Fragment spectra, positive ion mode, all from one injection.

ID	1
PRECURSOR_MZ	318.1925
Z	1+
m/z:97.0649; intensity:100.0; ion:C6H9O+
m/z:101.0598; intensity:84.9; ion:C5H9O2+
m/z:109.1013; intensity:78.9; ion:C8H13+
m/z:99.0440; intensity:64.6; ion:C5H7O2+
m/z:95.0857; intensity:57.0; ion:C7H11+
m/z:113.0597; intensity:52.3; ion:C6H9O2+
m/z:123.0805; intensity:42.3
m/z:169.0858; intensity:37.4; ion:C9H13O3+
m/z:115.0755; intensity:37.1; ion:C6H11O2+
m/z:137.0961; intensity:35.4; ion:C9H13O+
m/z:109.0649; intensity:33.9; ion:C7H9O+
m/z:155.1064; intensity:30.5; ion:C9H15O2+
m/z:157.0861; intensity:24.3; ion:C8H13O3+
m/z:81.0700; intensity:22.2; ion:C6H9+
m/z:165.0912; intensity:21.6; ion:C10H13O2+
m/z:225.1116; intensity:21.0; ion:C12H17O4+ (loss of C3H11NO2)
m/z:111.0804; intensity:20.0; ion:C7H11O+
m/z:123.1167; intensity:18.6; ion:C9H15+
m/z:83.0857; intensity:18.5; ion:C6H11+
m/z:183.1019; intensity:17.5; ion:C10H15O3+
m/z:121.1012; intensity:16.0; ion:C9H13+
m/z:277.1042; intensity:15.7
m/z:277.1772; intensity:15.7
m/z:179.1062; intensity:15.5
m/z:107.0855; intensity:14.5; ion:C8H11+
m/z:99.0804; intensity:13.8; ion:C6H11O+
m/z:139.0752; intensity:13.7; ion:C8H11O2+
m/z:141.0912; intensity:13.0; ion:C8H13O2+
m/z:111.0442; intensity:11.6; ion:C6H7O2+
m/z:153.0906; intensity:11.4; ion:C9H13O2+
m/z:127.0755; intensity:11.3; ion:C7H11O2+
m/z:207.1011; intensity:10.6; ion:C12H15O3+
m/z:95.0493; intensity:9.8; ion:C6H7O+
m/z:93.0701; intensity:8.1; ion:C7H9+
m/z:177.1276; intensity:8.0; ion:C12H17O+
m/z:147.0805; intensity:7.6; ion:C10H11O+
C15H28NO6+; most likely C15H24O6 as [M+NH4]+. No structure assigned. Observed at 342 s.

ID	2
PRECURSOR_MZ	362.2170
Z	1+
m/z:99.0441; intensity:100.0; ion:C5H7O2+
m/z:97.0649; intensity:85.5; ion:C6H9O+
m/z:113.0597; intensity:66.2; ion:C6H9O2+
m/z:90.9767; intensity:39.0
m/z:101.0598; intensity:37.0; ion:C5H9O2+
m/z:111.0804; intensity:35.9; ion:C7H11O+
m/z:123.0804; intensity:31.1
m/z:158.9646; intensity:27.2
m/z:115.0754; intensity:23.6; ion:C6H11O2+
m/z:95.0855; intensity:21.1; ion:C7H11+
m/z:95.0493; intensity:18.8; ion:C6H7O+
m/z:157.0863; intensity:17.3; ion:C8H13O3+
m/z:85.0648; intensity:16.4; ion:C5H9O+
m/z:93.0699; intensity:15.3; ion:C7H9+
m/z:109.0648; intensity:15.1; ion:C7H9O+
m/z:109.1010; intensity:13.3; ion:C8H13+
m/z:99.0804; intensity:12.5; ion:C6H11O+
m/z:226.9528; intensity:11.5
m/z:131.0703; intensity:11.4; ion:C6H11O3+
m/z:121.1014; intensity:11.0; ion:C9H13+
m/z:81.0700; intensity:10.7; ion:C6H9+
m/z:125.0960; intensity:10.6; ion:C8H13O+
m/z:83.0855; intensity:10.0; ion:C6H11+
m/z:167.9937; intensity:9.6
m/z:137.0967; intensity:9.5; ion:C9H13O+
m/z:107.0856; intensity:9.4; ion:C8H11+
m/z:153.0912; intensity:9.3; ion:C9H13O2+
m/z:141.0910; intensity:9.2; ion:C8H13O2+
m/z:85.0285; intensity:9.1; ion:C4H5O2+
m/z:79.0543; intensity:8.9; ion:C6H7+
m/z:83.0494; intensity:8.8; ion:C5H7O+
m/z:91.0545; intensity:8.4; ion:C7H7+
m/z:139.0751; intensity:6.4; ion:C8H11O2+
m/z:111.0441; intensity:6.0; ion:C6H7O2+
m/z:123.1169; intensity:5.3; ion:C9H15+
m/z:125.0597; intensity:4.5; ion:C7H9O2+
C17H32NO7+; most likely C17H28O7 as [M+NH4]+. No structure assigned. Observed at 341 s.

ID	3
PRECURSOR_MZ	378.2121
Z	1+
m/z:97.0649; intensity:100.0; ion:C6H9O+
m/z:99.0441; intensity:86.8; ion:C5H7O2+
m/z:123.0806; intensity:47.3
m/z:113.0598; intensity:41.5; ion:C6H9O2+
m/z:115.0755; intensity:41.4; ion:C6H11O2+
m/z:85.0650; intensity:41.2; ion:C5H9O+
m/z:101.0597; intensity:38.8; ion:C5H9O2+
m/z:141.0908; intensity:38.3; ion:C8H13O2+
m/z:111.0804; intensity:33.6; ion:C7H11O+
m/z:378.2124; intensity:29.9; ion:precursor
m/z:95.0857; intensity:19.6; ion:C7H11+
m/z:131.0704; intensity:18.8; ion:C6H11O3+
m/z:109.0648; intensity:17.3; ion:C7H9O+
m/z:95.0492; intensity:17.0; ion:C6H7O+
m/z:142.0989; intensity:16.6
m/z:79.0545; intensity:15.2; ion:C6H7+
m/z:85.0285; intensity:14.4; ion:C4H5O2+
m/z:83.0492; intensity:14.1; ion:C5H7O+
m/z:81.0701; intensity:10.9; ion:C6H9+
m/z:139.0755; intensity:10.8; ion:C8H11O2+
m/z:137.0962; intensity:10.6; ion:C9H13O+
m/z:93.0697; intensity:9.6; ion:C7H9+
m/z:99.0804; intensity:9.0; ion:C6H11O+
m/z:87.0443; intensity:8.9; ion:C4H7O2+
m/z:121.1016; intensity:8.9; ion:C9H13+
m/z:75.0444; intensity:8.8; ion:C3H7O2+
m/z:125.0598; intensity:8.7; ion:C7H9O2+
m/z:109.1014; intensity:7.7; ion:C8H13+
m/z:157.0858; intensity:7.3; ion:C8H13O3+
m/z:83.0857; intensity:6.2; ion:C6H11+
m/z:98.0361; intensity:6.1
m/z:127.0751; intensity:4.8; ion:C7H11O2+
m/z:248.1466; intensity:4.5
m/z:155.1066; intensity:4.1; ion:C9H15O2+
m/z:111.9654; intensity:4.0
m/z:125.0965; intensity:3.9
The ion is C17H32NO8+. Observed at 347 s.
Structure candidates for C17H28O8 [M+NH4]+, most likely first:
- C(OCC(COCC1CO1)(COCC1CO1)COCC1CO1)C1CO1: 25%
- none of these: 75%

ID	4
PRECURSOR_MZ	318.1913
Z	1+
m/z:97.0649; intensity:100.0; ion:C6H9O+
m/z:101.0598; intensity:82.2; ion:C5H9O2+
m/z:113.0599; intensity:80.9; ion:C6H9O2+
m/z:99.0441; intensity:60.8; ion:C5H7O2+
m/z:169.0861; intensity:45.7; ion:C9H13O3+
m/z:123.0805; intensity:44.8
m/z:95.0857; intensity:43.0; ion:C7H11+
m/z:137.0963; intensity:35.7; ion:C9H13O+
m/z:115.0756; intensity:29.2; ion:C6H11O2+
m/z:109.0647; intensity:28.1; ion:C7H9O+
m/z:111.0805; intensity:26.0; ion:C7H11O+
m/z:155.1066; intensity:23.4; ion:C9H15O2+
m/z:109.1014; intensity:20.9; ion:C8H13+
m/z:111.0444; intensity:20.6; ion:C6H7O2+
m/z:157.0865; intensity:18.7; ion:C8H13O3+
m/z:95.0492; intensity:18.3; ion:C6H7O+
m/z:141.0911; intensity:17.5; ion:C8H13O2+
m/z:127.0754; intensity:16.6; ion:C7H11O2+
m/z:277.1768; intensity:15.8
m/z:165.0910; intensity:15.1; ion:C10H13O2+
m/z:129.0545; intensity:14.9; ion:C6H9O3+
m/z:225.1121; intensity:12.0; ion:C12H17O4+ (loss of C3H11NO2)
m/z:207.1019; intensity:11.9; ion:C12H15O3+
m/z:179.1066; intensity:11.8
m/z:125.0961; intensity:11.8; ion:C8H13O+
m/z:81.0701; intensity:11.3; ion:C6H9+
m/z:99.0808; intensity:10.9; ion:C6H11O+
m/z:83.0858; intensity:9.8; ion:C6H11+
m/z:183.1023; intensity:9.6; ion:C10H15O3+
m/z:121.1012; intensity:9.3; ion:C9H13+
m/z:277.1044; intensity:8.8
m/z:79.0545; intensity:8.3; ion:C6H7+
m/z:139.0752; intensity:8.0; ion:C8H11O2+
m/z:283.1544; intensity:7.8; ion:C15H23O5+ (loss of H2O + NH3)
m/z:149.0963; intensity:7.5; ion:C10H13O+
m/z:171.1015; intensity:7.4; ion:C9H15O3+
The ion is C15H28NO6+. Observed at 330 s.

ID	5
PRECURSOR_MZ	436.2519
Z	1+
m/z:99.0441; intensity:100.0; ion:C5H7O2+
m/z:97.0649; intensity:67.7; ion:C6H9O+
m/z:113.0598; intensity:44.7; ion:C6H9O2+
m/z:123.0803; intensity:27.5
m/z:111.0805; intensity:23.4; ion:C7H11O+
m/z:101.0598; intensity:21.8; ion:C5H9O2+
m/z:115.0753; intensity:18.1; ion:C6H11O2+
m/z:95.0857; intensity:16.5; ion:C7H11+
m/z:109.0653; intensity:14.9; ion:C7H9O+
m/z:95.0492; intensity:11.9; ion:C6H7O+
m/z:157.0862; intensity:11.0; ion:C8H13O3+
m/z:93.0701; intensity:10.7; ion:C7H9+
m/z:85.0648; intensity:10.1; ion:C5H9O+
m/z:83.0494; intensity:9.8; ion:C5H7O+
m/z:81.0703; intensity:9.4; ion:C6H9+
m/z:79.0545; intensity:8.9; ion:C6H7+
m/z:137.0957; intensity:8.7; ion:C9H13O+
m/z:109.1015; intensity:8.3; ion:C8H13+
m/z:107.0851; intensity:7.9; ion:C8H11+
m/z:83.0857; intensity:7.6; ion:C6H11+
m/z:121.1016; intensity:7.3; ion:C9H13+
m/z:92.0592; intensity:6.5
m/z:316.3419; intensity:5.9
Ion C24H38NO4S+; neutral C24H37NO4S, RDBE 7; structure open. Observed at 344 s.

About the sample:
Mass spectrometer: Q Exactive
Study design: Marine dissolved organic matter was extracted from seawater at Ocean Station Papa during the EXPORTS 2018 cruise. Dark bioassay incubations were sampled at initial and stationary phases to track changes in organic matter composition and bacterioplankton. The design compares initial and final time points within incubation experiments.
Run type: blank
Data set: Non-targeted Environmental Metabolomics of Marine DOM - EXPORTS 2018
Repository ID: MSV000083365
